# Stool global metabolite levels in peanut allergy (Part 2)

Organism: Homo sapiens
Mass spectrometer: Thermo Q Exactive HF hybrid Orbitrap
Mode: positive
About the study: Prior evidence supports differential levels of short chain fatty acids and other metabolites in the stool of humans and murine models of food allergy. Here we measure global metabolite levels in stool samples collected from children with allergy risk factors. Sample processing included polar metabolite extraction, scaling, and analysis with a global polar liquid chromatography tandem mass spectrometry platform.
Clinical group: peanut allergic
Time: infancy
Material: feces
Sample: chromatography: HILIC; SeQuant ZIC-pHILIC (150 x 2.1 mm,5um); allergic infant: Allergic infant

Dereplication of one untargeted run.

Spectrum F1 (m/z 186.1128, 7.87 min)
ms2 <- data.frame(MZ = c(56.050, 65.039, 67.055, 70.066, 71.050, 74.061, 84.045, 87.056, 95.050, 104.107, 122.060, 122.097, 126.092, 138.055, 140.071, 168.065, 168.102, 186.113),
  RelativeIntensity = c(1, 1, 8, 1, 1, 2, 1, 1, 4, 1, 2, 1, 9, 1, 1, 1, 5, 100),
  ann = c("C3H6N+", "C5H5+", "C5H7+", "C4H8N+", "C4H7O+", "C3H8NO+", "C4H6NO+", NA, "C6H7O+ loss of C3H9NO2", "C5H14NO+ loss of C4H2O2", "C7H8NO+ loss of C2H8O2", "C8H12N+ loss of CH2O2 + H2O", "C7H12NO+ loss of C2H4O2", "C7H8NO2+ loss of C2H8O", "C7H10NO2+ loss of C2H6O", NA, "C9H14NO2+ loss of H2O", "precursor"))
Annotation: The ion is C9H16NO3+. Confidence 1.00.

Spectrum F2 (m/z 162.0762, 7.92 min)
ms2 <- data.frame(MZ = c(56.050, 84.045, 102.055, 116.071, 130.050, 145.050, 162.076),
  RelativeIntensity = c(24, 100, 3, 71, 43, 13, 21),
  ann = c("C3H6N+", "C4H6NO+ loss of C2H6O3", "C4H8NO2+ (piece *CCC(N)C(=O)O)", "C5H10NO2+ loss of CH2O2", "C5H8NO3+ loss of CH4O", "C6H9O4+ loss of NH3", "precursor"))
Annotation: Glutamic acid gamma methyl ester, C6H11NO4, [M+H]+, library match (level 2). SMILES C(=O)(O)C(N)CCC(=O)OC

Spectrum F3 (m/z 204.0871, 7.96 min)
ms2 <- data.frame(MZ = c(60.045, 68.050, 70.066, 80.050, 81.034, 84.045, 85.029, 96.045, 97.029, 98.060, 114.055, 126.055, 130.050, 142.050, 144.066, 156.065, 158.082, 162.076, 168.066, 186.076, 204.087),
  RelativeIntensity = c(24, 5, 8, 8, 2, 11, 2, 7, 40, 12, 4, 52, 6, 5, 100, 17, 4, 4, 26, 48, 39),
  ann = c("C2H6NO+", "C4H6N+", "C4H8N+", "C5H6N+", NA, "C4H6NO+", NA, "C5H6NO+", "C5H5O2+", "C5H8NO+", "C5H8NO2+ loss of C3H6O3", "C6H8NO2+ loss of C2H6O3", "C5H8NO3+ loss of C3H6O2", "C6H8NO3+ loss of C2H6O2", "C6H10NO3+ loss of C2H4O2", "C7H10NO3+ loss of CH4O2", NA, "C6H12NO4+ loss of C2H2O", "C8H10NO3+ loss of 2 H2O", "C8H12NO4+ loss of H2O", "precursor"))
Annotation: The ion is C8H14NO5+. Confidence 1.00.

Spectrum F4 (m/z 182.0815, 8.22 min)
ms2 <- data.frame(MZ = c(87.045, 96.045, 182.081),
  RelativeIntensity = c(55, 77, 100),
  ann = c("C4H7O2+ loss of C5H5NO", "C5H6NO+ loss of C4H6O2", "precursor"))
Annotation: The ion is C9H12NO3+. Confidence 0.98.
Ranked candidates for C9H11NO3 [M+H]+: 4-(4-oxo-1-pyridinyl)butanoic acid, O=C(O)CCCn1ccc(=O)cc1 (37%); O=C([O-])CCC[n+]1cccc(O)c1 (in silico) (3%); none of these (60%)

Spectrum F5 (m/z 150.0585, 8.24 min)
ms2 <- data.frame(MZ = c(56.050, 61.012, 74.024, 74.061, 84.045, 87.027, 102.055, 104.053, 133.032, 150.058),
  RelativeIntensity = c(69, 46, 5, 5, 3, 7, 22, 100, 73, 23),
  ann = c("C3H6N+ loss of C2H6O2S", "C2H5S+ loss of C3H7NO2", "C2H4NO2+ loss of C3H8S", "C3H8NO+ loss of C2H4OS", "C4H6NO+ loss of CH6OS", "C4H7S+ loss of CH5NO2", "C4H8NO2+ loss of CH4S", "C4H10NS+ loss of CH2O2", "C5H9O2S+ loss of NH3", "precursor"))
Annotation: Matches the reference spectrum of Methionine. Formula C5H11NO2S, ion [M+H]+, structure CSCCC(N)C(=O)O. Isomers are not excluded. Belongs to Organic acids and derivatives > Carboxylic acids and derivatives.

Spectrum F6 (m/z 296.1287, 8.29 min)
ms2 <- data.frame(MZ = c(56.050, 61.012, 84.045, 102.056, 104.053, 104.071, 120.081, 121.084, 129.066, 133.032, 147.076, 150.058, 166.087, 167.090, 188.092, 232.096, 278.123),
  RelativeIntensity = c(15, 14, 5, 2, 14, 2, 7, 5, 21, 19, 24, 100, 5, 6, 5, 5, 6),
  ann = c("C3H6N+", "C2H5S+", "C4H6NO+", "C4H8NO2+", "C4H10NS+", NA, NA, NA, NA, "C5H9O2S+", "C5H11N2O3+", "C5H12NO2S+", NA, NA, NA, NA, NA))
Annotation: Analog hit: gamma-Glutamylmethionine | CSCCC(N=C(O)CCC(N)C(=O)O)C(=O)O | [M+H]+ | delta +17.0265 | +H3N. (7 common, 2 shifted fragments) Ion formula C10H22N3O5S+. The link is tentative.

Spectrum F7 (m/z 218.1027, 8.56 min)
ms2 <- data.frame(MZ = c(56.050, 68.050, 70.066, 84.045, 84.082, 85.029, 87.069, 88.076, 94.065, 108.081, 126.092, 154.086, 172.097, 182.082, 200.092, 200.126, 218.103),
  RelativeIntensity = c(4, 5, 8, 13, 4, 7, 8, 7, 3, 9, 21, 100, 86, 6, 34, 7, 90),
  ann = c(NA, NA, NA, "C4H6NO+", "C5H10N+", "C4H5O2+", NA, NA, NA, NA, "C7H12NO+ loss of C2H4O4", "C8H12NO2+ loss of CH2O2 + H2O", "C8H14NO3+ loss of CH2O2", NA, "C9H14NO4+ loss of H2O", NA, "precursor"))
Annotation: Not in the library, but it fragments like a known compound (CCNC(CCC(=O)O)C(=O)O) offset by +42.0106 = +C2H2O. 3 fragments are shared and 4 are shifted. So [M+H]+ of C9H15NO5. Treat the relationship as a lead only.

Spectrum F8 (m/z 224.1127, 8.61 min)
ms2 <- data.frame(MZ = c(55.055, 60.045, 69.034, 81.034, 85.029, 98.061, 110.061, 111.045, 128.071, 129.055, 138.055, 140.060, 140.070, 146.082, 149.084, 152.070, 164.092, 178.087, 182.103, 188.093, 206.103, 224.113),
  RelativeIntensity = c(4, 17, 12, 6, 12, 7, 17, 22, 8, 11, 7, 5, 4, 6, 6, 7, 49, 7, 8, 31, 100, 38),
  ann = c(NA, "C2H6NO+", "C4H5O+", "C5H5O+", "C4H5O2+", "C5H8NO+", "C6H8NO+", "C6H7O2+", "C6H10NO2+ loss of C2H8O4", "C6H9O3+ loss of C2H9NO3", "C7H8NO2+ loss of CH10O4", NA, NA, "C6H12NO3+ loss of C2H6O3", NA, "C8H10NO2+ loss of H8O4", "C6H14NO4+ loss of C2H4O2", NA, "C6H16NO5+ loss of C2H2O", "C8H14NO4+ loss of 2 H2O", "C8H16NO5+ loss of H2O", "precursor"))
Annotation: Ion C8H18NO6+, likely [M+H]+ of C8H17NO6; structure open. Likely class: Organooxygen compounds. Confidence 0.96.
Ranked candidates for C8H17NO6 [M+H]+: N-(1,3,4,5,6-pentahydroxyhexan-2-yl)acetamide, CC(=O)NC(CO)C(O)C(O)C(O)CO (45%); N-[(2S,3R,4R,5R)-2,3,4,5,6-pentahydroxyhexyl]acetamide, CC(=O)NCC(O)C(O)C(O)C(O)CO (10%); CC(=O)NC(CO)C(O)C(CO)OCO (4%); none of these (41%)
